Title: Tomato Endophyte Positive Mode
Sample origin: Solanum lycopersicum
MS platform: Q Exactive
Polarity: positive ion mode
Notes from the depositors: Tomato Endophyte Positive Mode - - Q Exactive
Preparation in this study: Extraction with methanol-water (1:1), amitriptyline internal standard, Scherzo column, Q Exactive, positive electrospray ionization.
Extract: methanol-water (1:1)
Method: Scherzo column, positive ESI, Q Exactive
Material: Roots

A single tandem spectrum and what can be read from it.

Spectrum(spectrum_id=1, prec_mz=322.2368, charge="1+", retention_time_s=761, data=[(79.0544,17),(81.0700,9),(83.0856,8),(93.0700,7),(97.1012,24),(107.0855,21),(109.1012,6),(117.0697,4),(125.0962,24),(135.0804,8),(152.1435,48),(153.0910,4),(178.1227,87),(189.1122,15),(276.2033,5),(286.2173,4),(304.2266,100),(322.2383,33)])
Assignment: Ion C19H32NO3+, likely [M+H]+ of C19H31NO3; structure open.
